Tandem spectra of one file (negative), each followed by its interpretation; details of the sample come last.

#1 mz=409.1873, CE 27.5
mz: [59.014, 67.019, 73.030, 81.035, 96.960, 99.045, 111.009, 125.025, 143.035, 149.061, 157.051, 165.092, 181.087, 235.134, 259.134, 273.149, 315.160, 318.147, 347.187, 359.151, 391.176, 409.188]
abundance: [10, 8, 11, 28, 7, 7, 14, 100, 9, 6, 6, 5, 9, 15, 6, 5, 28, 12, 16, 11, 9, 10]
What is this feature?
C21H29O8-; most likely C21H30O8 as [M-H]-. No structure assigned.

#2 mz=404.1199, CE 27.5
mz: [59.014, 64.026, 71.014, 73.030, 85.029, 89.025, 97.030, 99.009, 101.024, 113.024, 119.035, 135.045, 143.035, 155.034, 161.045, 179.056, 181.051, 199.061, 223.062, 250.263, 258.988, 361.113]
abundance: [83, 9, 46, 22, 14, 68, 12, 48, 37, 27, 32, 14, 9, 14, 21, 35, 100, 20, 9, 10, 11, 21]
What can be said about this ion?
Tentative composition C16H22NO11-.

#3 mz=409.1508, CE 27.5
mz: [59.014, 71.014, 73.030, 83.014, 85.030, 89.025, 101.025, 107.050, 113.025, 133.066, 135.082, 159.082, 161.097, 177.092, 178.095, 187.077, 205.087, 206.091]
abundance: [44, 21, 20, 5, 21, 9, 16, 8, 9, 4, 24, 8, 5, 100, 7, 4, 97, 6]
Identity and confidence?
C20H25O9-; most likely C20H26O9 as [M-H]-. No structure assigned.

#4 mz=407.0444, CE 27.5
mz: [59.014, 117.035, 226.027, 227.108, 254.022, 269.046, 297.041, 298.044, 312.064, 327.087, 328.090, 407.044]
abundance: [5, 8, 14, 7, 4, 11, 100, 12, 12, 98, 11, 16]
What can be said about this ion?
C18H15O9S-; most likely C18H16O9S as [M-H]-. No structure assigned.

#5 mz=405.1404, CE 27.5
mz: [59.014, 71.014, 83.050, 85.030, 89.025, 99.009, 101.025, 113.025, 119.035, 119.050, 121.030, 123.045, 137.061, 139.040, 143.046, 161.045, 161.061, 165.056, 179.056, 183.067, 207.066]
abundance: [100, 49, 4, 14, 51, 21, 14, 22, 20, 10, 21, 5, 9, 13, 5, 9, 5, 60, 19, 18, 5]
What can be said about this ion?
C17H25O11-; most likely C15H22O9 as [M+CH3COO]-. No structure assigned.
Candidates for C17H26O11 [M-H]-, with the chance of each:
8-O-acetylharpagide, CC(=O)OC1(C)CC(O)C2(O)C=COC(OC3OC(CO)C(O)C(O)C3O)C12: 0.15
other: 0.85

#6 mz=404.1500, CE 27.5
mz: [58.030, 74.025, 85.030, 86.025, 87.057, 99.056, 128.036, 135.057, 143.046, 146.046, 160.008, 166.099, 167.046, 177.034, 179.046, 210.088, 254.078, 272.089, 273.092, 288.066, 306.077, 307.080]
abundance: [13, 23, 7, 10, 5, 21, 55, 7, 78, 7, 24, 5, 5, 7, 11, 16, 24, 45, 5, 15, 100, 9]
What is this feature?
C16H26N3O7S-; most likely C16H27N3O7S as [M-H]-. No structure assigned.
Candidates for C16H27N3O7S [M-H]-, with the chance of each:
CCCC(CC=O)SCC(NC(=O)CCC(N)C(=O)O)C(=O)NCC(=O)O: 0.20
other: 0.80

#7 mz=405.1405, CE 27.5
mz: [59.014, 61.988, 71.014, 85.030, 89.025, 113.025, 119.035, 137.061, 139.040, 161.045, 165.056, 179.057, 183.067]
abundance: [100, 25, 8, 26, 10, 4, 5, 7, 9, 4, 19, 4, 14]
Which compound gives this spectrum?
Composition C17H25O11-; not identified further. Likely class: Prenol lipids.

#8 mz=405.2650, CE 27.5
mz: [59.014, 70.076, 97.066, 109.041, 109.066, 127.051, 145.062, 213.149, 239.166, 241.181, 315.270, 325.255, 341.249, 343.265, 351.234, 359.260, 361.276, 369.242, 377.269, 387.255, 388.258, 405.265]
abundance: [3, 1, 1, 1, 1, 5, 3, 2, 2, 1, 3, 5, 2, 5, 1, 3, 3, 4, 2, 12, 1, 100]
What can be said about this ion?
Composition C24H37O5-; not identified further.

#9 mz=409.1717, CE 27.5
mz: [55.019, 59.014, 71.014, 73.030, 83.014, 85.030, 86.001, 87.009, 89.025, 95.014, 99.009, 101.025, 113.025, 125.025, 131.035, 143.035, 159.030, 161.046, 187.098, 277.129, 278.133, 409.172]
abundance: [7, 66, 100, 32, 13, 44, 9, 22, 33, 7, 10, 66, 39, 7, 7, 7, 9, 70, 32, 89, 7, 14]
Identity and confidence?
C17H29O11-; most likely C17H30O11 as [M-H]-. No structure assigned.

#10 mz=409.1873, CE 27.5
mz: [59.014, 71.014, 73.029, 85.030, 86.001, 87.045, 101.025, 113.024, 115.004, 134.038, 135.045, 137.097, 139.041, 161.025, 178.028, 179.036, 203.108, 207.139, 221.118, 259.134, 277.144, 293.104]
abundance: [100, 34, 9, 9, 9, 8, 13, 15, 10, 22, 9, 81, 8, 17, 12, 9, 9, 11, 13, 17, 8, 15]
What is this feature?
C21H29O8-; most likely C21H30O8 as [M-H]-. No structure assigned.

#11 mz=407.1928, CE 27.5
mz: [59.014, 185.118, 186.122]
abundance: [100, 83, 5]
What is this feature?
Composition C18H31O10-; not identified further.

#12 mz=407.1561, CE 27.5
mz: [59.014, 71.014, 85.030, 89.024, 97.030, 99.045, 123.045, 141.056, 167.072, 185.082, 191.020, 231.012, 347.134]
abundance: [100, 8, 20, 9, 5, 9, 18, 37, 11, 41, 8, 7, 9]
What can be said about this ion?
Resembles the [M+CH3COO]- spectrum of aucubin (OCC1=CC(O)C2C=COC(OC3OC(CO)C(O)C(O)C3O)C12, m/z 405.1402); the precursor differs by +H2. (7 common, 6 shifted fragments) Likely C15H24O9, observed as [M+CH3COO]-. The formula is firmer than the structure. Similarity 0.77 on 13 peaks.

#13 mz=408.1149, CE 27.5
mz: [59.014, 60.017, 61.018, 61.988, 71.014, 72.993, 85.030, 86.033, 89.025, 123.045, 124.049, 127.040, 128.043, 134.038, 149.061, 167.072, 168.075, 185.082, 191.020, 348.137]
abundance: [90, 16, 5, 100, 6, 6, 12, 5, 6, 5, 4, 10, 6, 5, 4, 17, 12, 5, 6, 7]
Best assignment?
Precursor ion composition C15H22NO12-; no structure assigned.

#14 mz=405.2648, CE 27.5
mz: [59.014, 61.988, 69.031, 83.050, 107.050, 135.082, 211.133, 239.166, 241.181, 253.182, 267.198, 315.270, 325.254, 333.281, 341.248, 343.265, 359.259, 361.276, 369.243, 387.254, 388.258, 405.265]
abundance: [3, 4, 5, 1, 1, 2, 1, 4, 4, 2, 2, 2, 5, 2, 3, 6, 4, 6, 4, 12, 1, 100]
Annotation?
Composition C24H37O5-; not identified further.

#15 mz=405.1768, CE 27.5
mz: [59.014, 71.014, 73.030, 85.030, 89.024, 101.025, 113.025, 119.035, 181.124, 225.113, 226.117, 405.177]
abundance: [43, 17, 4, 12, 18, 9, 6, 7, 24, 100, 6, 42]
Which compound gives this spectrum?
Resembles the [M-H]- spectrum of 12:4+3O fatty acyl hexoside (O=C(O)CC1CCC(=O)C1CC=CCCOC1OC(CO)C(O)C(O)C1O, m/z 387.1661); the precursor differs by +H2O. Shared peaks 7, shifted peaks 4. Ion formula C18H29O10-. The formula is firmer than the structure. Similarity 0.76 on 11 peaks.

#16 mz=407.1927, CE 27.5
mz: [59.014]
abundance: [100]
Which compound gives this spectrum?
Composition C18H31O10-; not identified further.

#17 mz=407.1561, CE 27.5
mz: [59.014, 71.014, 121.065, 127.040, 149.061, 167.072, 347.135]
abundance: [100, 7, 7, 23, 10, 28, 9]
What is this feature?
Composition C17H27O11-; not identified further.

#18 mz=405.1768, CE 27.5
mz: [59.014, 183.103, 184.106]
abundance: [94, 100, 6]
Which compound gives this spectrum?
Composition C18H29O10-; not identified further.

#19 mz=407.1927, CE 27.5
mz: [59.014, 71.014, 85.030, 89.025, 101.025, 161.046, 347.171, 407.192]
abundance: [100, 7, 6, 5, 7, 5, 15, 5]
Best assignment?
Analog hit: 2-(hydroxymethyl)-6-[[(1R,4S)-2,2,4-trimethyl-3-oxabicyclo[2.2.2]octan-5-yl]oxy]oxane-3,4,5-triol | CC1(C)OC2(C)CCC1CC2OC1OC(CO)C(O)C(O)C1O | [M+CH3COO]- | delta +15.9949 | +O. (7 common, 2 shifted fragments) That gives C16H28O8 ([M+CH3COO]-). Reads as an extra oxygen (hydroxylated or oxidized form).

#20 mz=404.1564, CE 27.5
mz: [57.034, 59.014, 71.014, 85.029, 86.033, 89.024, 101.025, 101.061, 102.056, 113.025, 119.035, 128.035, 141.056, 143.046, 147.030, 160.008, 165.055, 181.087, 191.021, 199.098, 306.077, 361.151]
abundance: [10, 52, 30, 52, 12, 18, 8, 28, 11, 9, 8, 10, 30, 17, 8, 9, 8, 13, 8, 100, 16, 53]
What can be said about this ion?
Tentative composition C17H26NO10-.

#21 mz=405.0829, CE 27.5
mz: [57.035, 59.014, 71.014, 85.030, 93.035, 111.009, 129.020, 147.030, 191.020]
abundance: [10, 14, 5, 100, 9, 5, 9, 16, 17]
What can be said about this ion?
Tentative composition C19H17O10-.
Candidates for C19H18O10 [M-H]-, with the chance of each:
O=C(OC1OC(C(=O)O)C(O)C(O)C1O)c1cccc(Oc2ccc(O)cc2)c1: 0.07
3,4-bis(2-prop-2-enoyloxyethoxycarbonyl)benzoic acid, C=CC(=O)OCCOC(=O)c1ccc(C(=O)O)cc1C(=O)OCCOC(=O)C=C: 0.06
other: 0.87

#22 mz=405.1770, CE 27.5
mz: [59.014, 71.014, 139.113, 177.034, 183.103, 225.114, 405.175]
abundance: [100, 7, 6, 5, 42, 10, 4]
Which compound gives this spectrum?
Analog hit: 12:4+3O fatty acyl hexoside | O=C(O)CC1CCC(=O)C1CC=CCCOC1OC(CO)C(O)C(O)C1O | [M-H]- | delta +18.0106 | +H2O. 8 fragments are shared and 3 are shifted. That gives C18H29O10-. Treat the relationship as a lead only.

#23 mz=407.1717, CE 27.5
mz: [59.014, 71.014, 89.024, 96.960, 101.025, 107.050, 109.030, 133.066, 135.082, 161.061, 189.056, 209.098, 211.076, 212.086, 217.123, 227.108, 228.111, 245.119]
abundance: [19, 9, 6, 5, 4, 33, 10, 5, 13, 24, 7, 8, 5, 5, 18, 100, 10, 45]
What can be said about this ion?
C21H27O8-; most likely C21H28O8 as [M-H]-. No structure assigned.

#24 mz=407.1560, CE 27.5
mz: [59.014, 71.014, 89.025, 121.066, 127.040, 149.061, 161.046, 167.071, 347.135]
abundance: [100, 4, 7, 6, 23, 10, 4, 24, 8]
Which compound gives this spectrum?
Composition C17H27O11-; not identified further. Likely class: Prenol lipids.

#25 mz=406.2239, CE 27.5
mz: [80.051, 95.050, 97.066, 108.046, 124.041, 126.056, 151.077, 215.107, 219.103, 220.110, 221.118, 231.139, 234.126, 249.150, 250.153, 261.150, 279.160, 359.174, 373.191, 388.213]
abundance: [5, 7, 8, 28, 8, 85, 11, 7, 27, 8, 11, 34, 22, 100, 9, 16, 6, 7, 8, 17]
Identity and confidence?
Tentative composition C22H32NO6-.

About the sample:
Species named by the depositors: Leonurus japonicus
Instrument: Q Exactive
Study: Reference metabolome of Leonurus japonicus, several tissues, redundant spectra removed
